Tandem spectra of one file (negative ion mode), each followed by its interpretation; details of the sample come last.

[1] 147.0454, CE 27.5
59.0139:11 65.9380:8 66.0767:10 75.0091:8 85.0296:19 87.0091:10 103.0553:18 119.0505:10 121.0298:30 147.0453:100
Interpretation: The ion is C9H7O2-. (p = 0.96).
Peaks:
147.0453 = precursor
121.0298 = C7H5O2- loss of C2H2
119.0505 = C8H7O- loss of CO
103.0553 = C8H7- loss of CO2
59.0139 = C2H3O2- loss of C7H4

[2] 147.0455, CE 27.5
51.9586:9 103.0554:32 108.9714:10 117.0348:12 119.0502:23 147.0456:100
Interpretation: The ion is C9H7O2-. (p = 1.00).
Peaks:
147.0456 = precursor
119.0502 = C8H7O- loss of CO
117.0348 = C8H5O- loss of CH2O
103.0554 = C8H7- loss of CO2

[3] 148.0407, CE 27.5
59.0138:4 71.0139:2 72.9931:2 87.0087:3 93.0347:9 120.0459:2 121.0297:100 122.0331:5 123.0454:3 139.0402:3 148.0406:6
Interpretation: C8H6NO2-; most likely C8H7NO2 as [M-H]-. No structure assigned. (p = 0.96).
Peaks:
148.0406 = precursor
121.0297 = C7H5O2- loss of HCN
93.0347 = C6H5O- loss of C2HNO
59.0138 = C2H3O2- loss of C6H3N
Structure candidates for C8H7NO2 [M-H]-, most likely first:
2-hydroxyimino-1-phenylethanone, O=C(C=NO)c1ccccc1: 0.13
other: 0.87

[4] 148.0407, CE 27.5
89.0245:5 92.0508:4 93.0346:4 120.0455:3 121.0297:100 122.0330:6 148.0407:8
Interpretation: C8H6NO2-; most likely C8H7NO2 as [M-H]-. No structure assigned. (p = 0.97).
Peaks:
148.0407 = precursor
121.0297 = C7H5O2- loss of HCN
Structure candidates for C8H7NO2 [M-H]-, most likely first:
2-hydroxyimino-1-phenylethanone, O=C(C=NO)c1ccccc1: 0.13
other: 0.87

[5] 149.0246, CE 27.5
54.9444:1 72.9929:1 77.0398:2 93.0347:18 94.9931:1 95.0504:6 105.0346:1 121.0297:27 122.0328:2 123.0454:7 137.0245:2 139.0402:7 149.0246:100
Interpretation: The ion is C8H5O3-. (p = 1.00).
Peaks:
149.0246 = precursor
121.0297 = C7H5O2- loss of CO
105.0346 = C7H5O- loss of CO2
93.0347 = C6H5O- loss of C2O2
77.0398 = C6H5- loss of C2O3

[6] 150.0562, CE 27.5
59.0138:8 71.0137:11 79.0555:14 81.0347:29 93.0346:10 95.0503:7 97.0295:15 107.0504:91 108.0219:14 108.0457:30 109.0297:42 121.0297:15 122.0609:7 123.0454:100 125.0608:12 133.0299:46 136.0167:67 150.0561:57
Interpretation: C8H8NO2-; most likely C8H9NO2 as [M-H]-. No structure assigned. (p = 0.98).
Peaks:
150.0561 = precursor
133.0299 = C8H5O2- loss of NH3
123.0454 = C7H7O2- loss of HCN
122.0609 = C7H8NO- loss of CO
121.0297 = C7H5O2- loss of CH3N
109.0297 = C6H5O2- loss of C2H3N
108.0457 = C6H6NO- loss of C2H2O
108.0219 = C6H4O2-•
107.0504 = C7H7O- loss of HNCO
97.0295 = C5H5O2- loss of C3H3N
95.0503 = C6H7O- loss of C2HNO
93.0346 = C6H5O- loss of C2H3NO
81.0347 = C5H5O- loss of C3H3NO
79.0555 = C6H7- loss of C2HNO2
71.0137 = C3H3O2- loss of C5H5N
59.0138 = C2H3O2- loss of C6H5N
Structure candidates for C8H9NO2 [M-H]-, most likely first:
4-Hydroxyphenylacetamide, NC(=O)Cc1ccc(O)cc1: 0.20
2-(6-oxocyclohexa-2,4-dien-1-yl)acetamide, NC(=O)CC1C=CC=CC1=O: 0.06
other: 0.74

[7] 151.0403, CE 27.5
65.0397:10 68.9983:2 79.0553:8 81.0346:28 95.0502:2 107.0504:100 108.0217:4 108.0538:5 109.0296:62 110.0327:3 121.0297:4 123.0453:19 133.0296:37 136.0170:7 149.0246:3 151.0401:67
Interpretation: The ion is C8H7O3-. (p = 1.00).
Peaks:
151.0401 = precursor
133.0296 = C8H5O2- loss of H2O
123.0453 = C7H7O2- loss of CO
121.0297 = C7H5O2- loss of CH2O
109.0296 = C6H5O2- loss of C2H2O
107.0504 = C7H7O- loss of CO2
81.0346 = C5H5O- loss of C3H2O2
79.0553 = C6H7- loss of C2O3
65.0397 = C5H5- loss of C3H2O3

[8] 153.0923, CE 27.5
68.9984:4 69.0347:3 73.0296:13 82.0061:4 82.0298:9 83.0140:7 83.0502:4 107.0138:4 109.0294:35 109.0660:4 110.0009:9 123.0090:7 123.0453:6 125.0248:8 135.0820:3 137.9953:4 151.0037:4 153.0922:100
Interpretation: The ion is C9H13O2-. (p = 1.00).
Peaks:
153.0922 = precursor
135.0820 = C9H11O- loss of H2O
123.0453 = C7H7O2- loss of C2H6
109.0660 = C7H9O- loss of C2H4O
109.0294 = C6H5O2- loss of C3H8
83.0502 = C5H7O- loss of C4H6O
83.0140 = C4H3O2- loss of C5H10
82.0061 = C4H2O2-•
73.0296 = C3H5O2- loss of C6H8
69.0347 = C4H5O- loss of C5H8O
68.9984 = C3HO2- loss of C6H12

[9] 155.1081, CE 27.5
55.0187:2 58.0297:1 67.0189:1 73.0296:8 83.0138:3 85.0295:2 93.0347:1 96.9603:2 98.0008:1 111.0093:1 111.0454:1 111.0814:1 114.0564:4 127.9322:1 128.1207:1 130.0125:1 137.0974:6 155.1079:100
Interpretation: C9H15O2-; most likely C9H16O2 as [M-H]-. No structure assigned. Likely class: Fatty Acyls. (p = 0.96).
Peaks:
155.1079 = precursor
137.0974 = C9H13O- loss of H2O
111.0814 = C7H11O- loss of C2H4O
111.0454 = C6H7O2- loss of C3H8
93.0347 = C6H5O- loss of C3H10O
85.0295 = C4H5O2- loss of C5H10
83.0138 = C4H3O2- loss of C5H12
73.0296 = C3H5O2- loss of C6H10
67.0189 = C4H3O- loss of C5H12O
55.0187 = C3H3O-
Structure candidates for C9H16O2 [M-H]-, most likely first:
2,6-Dimethyl-5-heptenoic acid, CC(C)=CCCC(C)C(=O)O: 0.18
CC=C(C)CCC(C)C(=O)O (in silico): 0.06
other: 0.76

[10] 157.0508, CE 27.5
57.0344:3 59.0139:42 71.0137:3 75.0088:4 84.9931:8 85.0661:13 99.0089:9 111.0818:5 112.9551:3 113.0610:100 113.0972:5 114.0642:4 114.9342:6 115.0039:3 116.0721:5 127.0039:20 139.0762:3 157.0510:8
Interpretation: The ion is C7H9O4-. (p = 1.00).
Peaks:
157.0510 = precursor
127.0039 = C5H3O4- loss of C2H6
113.0610 = C6H9O2- loss of CO2
99.0089 = C4H3O3- loss of C3H6O
85.0661 = C5H9O- loss of C2O3
84.9931 = C3HO3- loss of C4H8O
59.0139 = C2H3O2- loss of C5H6O2

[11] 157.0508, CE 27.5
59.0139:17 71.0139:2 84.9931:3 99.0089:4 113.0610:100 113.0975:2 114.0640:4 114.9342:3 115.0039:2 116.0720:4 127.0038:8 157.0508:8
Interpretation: The ion is C7H9O4-. (p = 1.00).
Peaks:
157.0508 = precursor
127.0038 = C5H3O4- loss of C2H6
113.0610 = C6H9O2- loss of CO2
99.0089 = C4H3O3- loss of C3H6O
59.0139 = C2H3O2- loss of C5H6O2

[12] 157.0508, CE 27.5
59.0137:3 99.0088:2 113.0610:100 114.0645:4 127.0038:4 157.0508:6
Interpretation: The ion is C7H9O4-. (p = 1.00).
Peaks:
157.0508 = precursor
113.0610 = C6H9O2- loss of CO2

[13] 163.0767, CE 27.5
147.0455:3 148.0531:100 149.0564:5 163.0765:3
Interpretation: The ion is C10H11O2-. Likely class: Phenols. (p = 1.00).
Peaks:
163.0765 = precursor
148.0531 = C9H8O2-•

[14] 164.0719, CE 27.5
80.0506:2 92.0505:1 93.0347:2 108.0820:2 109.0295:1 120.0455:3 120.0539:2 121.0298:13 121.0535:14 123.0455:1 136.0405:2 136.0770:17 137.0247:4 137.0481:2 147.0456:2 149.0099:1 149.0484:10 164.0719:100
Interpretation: C9H10NO2-; most likely C9H11NO2 as [M-H]-. No structure assigned. (p = 0.97).
Peaks:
164.0719 = precursor
149.0484 = C8H7NO2-•
147.0456 = C9H7O2- loss of NH3
137.0481 = C7H7NO2-•
136.0770 = C8H10NO- loss of CO
136.0405 = C7H6NO2- loss of C2H4
123.0455 = C7H7O2- loss of C2H3N
121.0535 = C7H7NO-•
121.0298 = C7H5O2- loss of C2H5N
120.0455 = C7H6NO- loss of C2H4O
109.0295 = C6H5O2- loss of C3H5N
108.0820 = C7H10N- loss of C2O2
93.0347 = C6H5O- loss of C3H5NO
92.0505 = C6H6N- loss of C3H4O2
80.0506 = C5H6N- loss of C4H4O2

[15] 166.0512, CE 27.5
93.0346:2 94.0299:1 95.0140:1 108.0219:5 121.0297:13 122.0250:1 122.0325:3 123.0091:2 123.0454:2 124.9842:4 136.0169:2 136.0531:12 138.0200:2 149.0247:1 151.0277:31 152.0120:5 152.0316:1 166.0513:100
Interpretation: The ion is C8H8NO3-. Likely class: Phenols. (p = 1.00).
Peaks:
166.0513 = precursor
151.0277 = C7H5NO3-•
138.0200 = C6H4NO3- loss of C2H4
123.0454 = C7H7O2- loss of HNCO
121.0297 = C7H5O2- loss of CH3NO
108.0219 = C6H4O2-•
93.0346 = C6H5O- loss of C2H3NO2

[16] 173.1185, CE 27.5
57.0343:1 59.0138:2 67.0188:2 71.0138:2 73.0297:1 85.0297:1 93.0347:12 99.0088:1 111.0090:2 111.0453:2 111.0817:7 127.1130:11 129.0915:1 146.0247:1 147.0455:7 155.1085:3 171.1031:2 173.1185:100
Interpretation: The ion is C9H17O3-. (p = 1.00).
Peaks:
173.1185 = precursor
155.1085 = C9H15O2- loss of H2O
129.0915 = C7H13O2- loss of C2H4O
127.1130 = C8H15O- loss of CH2O2
111.0817 = C7H11O- loss of C2H6O2
111.0453 = C6H7O2- loss of C3H10O
93.0347 = C6H5O- loss of C3H12O2
85.0297 = C4H5O2- loss of C5H12O
73.0297 = C3H5O2-
71.0138 = C3H3O2-
67.0188 = C4H3O-
59.0138 = C2H3O2-
57.0343 = C3H5O-

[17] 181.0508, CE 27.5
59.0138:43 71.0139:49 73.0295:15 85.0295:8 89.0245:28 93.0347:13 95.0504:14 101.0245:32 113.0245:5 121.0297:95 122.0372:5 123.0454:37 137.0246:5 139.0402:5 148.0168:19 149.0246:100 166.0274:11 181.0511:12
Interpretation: The ion is C9H9O4-. (p = 1.00).
Peaks:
181.0511 = precursor
166.0274 = C8H6O4-•
149.0246 = C8H5O3- loss of CH4O
139.0402 = C7H7O3- loss of C2H2O
137.0246 = C7H5O3- loss of C2H4O
123.0454 = C7H7O2- loss of C2H2O2
121.0297 = C7H5O2- loss of C2H4O2
113.0245 = C5H5O3- loss of C4H4O
101.0245 = C4H5O3- loss of C5H4O
95.0504 = C6H7O- loss of C3H2O3
93.0347 = C6H5O- loss of C3H4O3
89.0245 = C3H5O3- loss of C6H4O
85.0295 = C4H5O2- loss of C5H4O2
73.0295 = C3H5O2-
71.0139 = C3H3O2-
59.0138 = C2H3O2-

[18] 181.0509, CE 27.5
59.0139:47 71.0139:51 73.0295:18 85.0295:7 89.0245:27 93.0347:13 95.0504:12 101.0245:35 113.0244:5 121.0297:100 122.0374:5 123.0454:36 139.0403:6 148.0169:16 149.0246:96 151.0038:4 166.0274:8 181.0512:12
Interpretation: The ion is C9H9O4-. (p = 1.00).
Peaks:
181.0512 = precursor
149.0246 = C8H5O3- loss of CH4O
139.0403 = C7H7O3- loss of C2H2O
123.0454 = C7H7O2- loss of C2H2O2
121.0297 = C7H5O2- loss of C2H4O2
113.0244 = C5H5O3- loss of C4H4O
101.0245 = C4H5O3- loss of C5H4O
95.0504 = C6H7O- loss of C3H2O3
93.0347 = C6H5O- loss of C3H4O3
89.0245 = C3H5O3- loss of C6H4O
85.0295 = C4H5O2- loss of C5H4O2
73.0295 = C3H5O2-
71.0139 = C3H3O2-
59.0139 = C2H3O2-

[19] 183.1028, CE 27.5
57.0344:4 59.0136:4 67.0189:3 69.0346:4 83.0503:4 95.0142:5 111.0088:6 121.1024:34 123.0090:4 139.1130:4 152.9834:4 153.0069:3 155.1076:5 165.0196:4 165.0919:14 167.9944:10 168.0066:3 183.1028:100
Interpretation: The ion is C10H15O3-. (p = 0.99).
Peaks:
183.1028 = precursor
165.0919 = C10H13O2- loss of H2O
155.1076 = C9H15O2- loss of CO
139.1130 = C9H15O- loss of CO2
121.1024 = C9H13- loss of CH2O3
111.0088 = C5H3O3- loss of C5H12
95.0142 = C5H3O2- loss of C5H12O
83.0503 = C5H7O-
69.0346 = C4H5O-
67.0189 = C4H3O-
59.0136 = C2H3O2-
57.0344 = C3H5O-

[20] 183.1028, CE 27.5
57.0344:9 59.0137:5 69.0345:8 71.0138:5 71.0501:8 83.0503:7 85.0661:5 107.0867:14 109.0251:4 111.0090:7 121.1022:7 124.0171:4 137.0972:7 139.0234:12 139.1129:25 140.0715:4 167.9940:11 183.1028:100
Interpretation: The ion is C10H15O3-. (p = 0.98).
Peaks:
183.1028 = precursor
139.1129 = C9H15O- loss of CO2
137.0972 = C9H13O- loss of CH2O2
121.1022 = C9H13- loss of CH2O3
111.0090 = C5H3O3- loss of C5H12
107.0867 = C8H11- loss of C2H4O3
85.0661 = C5H9O- loss of C5H6O2
83.0503 = C5H7O-
71.0501 = C4H7O-
71.0138 = C3H3O2-
69.0345 = C4H5O-
59.0137 = C2H3O2-
57.0344 = C3H5O-

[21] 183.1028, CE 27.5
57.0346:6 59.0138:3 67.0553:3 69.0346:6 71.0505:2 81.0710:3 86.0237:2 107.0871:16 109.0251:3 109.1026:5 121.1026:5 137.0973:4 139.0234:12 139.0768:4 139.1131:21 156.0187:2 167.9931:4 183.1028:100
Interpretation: The ion is C10H15O3-. (p = 0.99).
Peaks:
183.1028 = precursor
139.1131 = C9H15O- loss of CO2
139.0768 = C8H11O2- loss of C2H4O
137.0973 = C9H13O- loss of CH2O2
121.1026 = C9H13- loss of CH2O3
109.1026 = C8H13- loss of C2H2O3
107.0871 = C8H11- loss of C2H4O3
81.0710 = C6H9-
71.0505 = C4H7O-
69.0346 = C4H5O-
67.0553 = C5H7-
59.0138 = C2H3O2-
57.0346 = C3H5O-

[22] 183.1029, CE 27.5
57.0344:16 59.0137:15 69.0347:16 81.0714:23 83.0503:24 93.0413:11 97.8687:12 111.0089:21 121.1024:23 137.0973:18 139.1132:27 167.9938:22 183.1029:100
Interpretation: The ion is C10H15O3-. (p = 0.99).
Peaks:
183.1029 = precursor
139.1132 = C9H15O- loss of CO2
137.0973 = C9H13O- loss of CH2O2
121.1024 = C9H13- loss of CH2O3
111.0089 = C5H3O3- loss of C5H12
83.0503 = C5H7O-
81.0714 = C6H9-
69.0347 = C4H5O-
59.0137 = C2H3O2-
57.0344 = C3H5O-

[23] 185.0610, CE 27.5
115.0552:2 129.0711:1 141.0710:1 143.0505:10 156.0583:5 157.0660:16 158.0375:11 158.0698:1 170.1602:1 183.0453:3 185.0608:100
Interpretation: C12H9O2-; most likely C12H10O2 as [M-H]-. No structure assigned. (p = 1.00).
Peaks:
185.0608 = precursor
158.0375 = C10H6O2-•
157.0660 = C11H9O- loss of CO
156.0583 = C11H8O-•
143.0505 = C10H7O- loss of C2H2O
141.0710 = C11H9- loss of CO2
129.0711 = C10H9- loss of C2O2
115.0552 = C9H7- loss of C3H2O2
Structure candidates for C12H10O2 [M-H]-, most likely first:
4-ethenylnaphthalene-1,6-diol, C=Cc1ccc(O)c2ccc(O)cc12: 0.20
4,4'-Biphenol, Oc1ccc(-c2ccc(O)cc2)cc1: 0.06
5-ethenylnaphthalene-1,4-diol, C=Cc1cccc2c(O)ccc(O)c12: 0.04
Phenylhydroquinone, Oc1ccc(O)c(-c2ccccc2)c1: 0.04
other: 0.66

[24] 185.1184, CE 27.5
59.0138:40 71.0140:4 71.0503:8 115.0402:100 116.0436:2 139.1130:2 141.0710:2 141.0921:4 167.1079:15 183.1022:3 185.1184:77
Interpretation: The ion is C10H17O3-. (p = 1.00).
Peaks:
185.1184 = precursor
167.1079 = C10H15O2- loss of H2O
115.0402 = C5H7O3- loss of C5H10
71.0503 = C4H7O-
59.0138 = C2H3O2-

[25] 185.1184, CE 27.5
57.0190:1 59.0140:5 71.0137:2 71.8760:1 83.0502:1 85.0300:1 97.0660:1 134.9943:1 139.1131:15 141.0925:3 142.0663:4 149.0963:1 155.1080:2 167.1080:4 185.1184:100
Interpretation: The ion is C10H17O3-. (p = 1.00).
Peaks:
185.1184 = precursor
167.1080 = C10H15O2- loss of H2O
155.1080 = C9H15O2- loss of CH2O
141.0925 = C8H13O2- loss of C2H4O
139.1131 = C9H15O- loss of CH2O2
97.0660 = C6H9O- loss of C4H8O2
85.0300 = C4H5O2-
83.0502 = C5H7O-
71.0137 = C3H3O2-
59.0140 = C2H3O2-

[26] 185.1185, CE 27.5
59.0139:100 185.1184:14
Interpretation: The ion is C10H17O3-. (p = 0.98).
Peaks:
185.1184 = precursor
59.0139 = C2H3O2-

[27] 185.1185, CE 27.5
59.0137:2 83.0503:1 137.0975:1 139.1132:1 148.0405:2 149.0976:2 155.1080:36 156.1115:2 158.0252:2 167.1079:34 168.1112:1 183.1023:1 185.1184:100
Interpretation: The ion is C10H17O3-. (p = 1.00).
Peaks:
185.1184 = precursor
167.1079 = C10H15O2- loss of H2O
155.1080 = C9H15O2- loss of CH2O
149.0976 = C10H13O- loss of 2 H2O
59.0137 = C2H3O2-

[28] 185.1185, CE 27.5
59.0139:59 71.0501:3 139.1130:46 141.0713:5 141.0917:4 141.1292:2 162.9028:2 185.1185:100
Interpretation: The ion is C10H17O3-. (p = 1.00).
Peaks:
185.1185 = precursor
141.0917 = C8H13O2- loss of C2H4O
139.1130 = C9H15O- loss of CH2O2
71.0501 = C4H7O-
59.0139 = C2H3O2-

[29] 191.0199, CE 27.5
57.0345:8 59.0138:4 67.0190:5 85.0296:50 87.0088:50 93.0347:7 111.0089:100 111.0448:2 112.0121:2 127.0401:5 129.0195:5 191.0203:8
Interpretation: Putatively Citric acid (C6H8O7, [M-H]-): O=C(O)CC(O)(CC(=O)O)C(=O)O. (Organic acids and derivatives > Carboxylic acids and derivatives). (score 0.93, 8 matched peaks).
Peaks:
191.0203 = precursor
129.0195 = C5H5O4- loss of CH2O3
111.0089 = C5H3O3- loss of CH4O4
87.0088 = C3H3O3-
85.0296 = C4H5O2-
67.0190 = C4H3O-
59.0138 = C2H3O2- acetate or sugar cross-ring ion
57.0345 = C3H5O-

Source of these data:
Species named by the depositors: Clematis chinensis
MS platform: Q Exactive
Dataset: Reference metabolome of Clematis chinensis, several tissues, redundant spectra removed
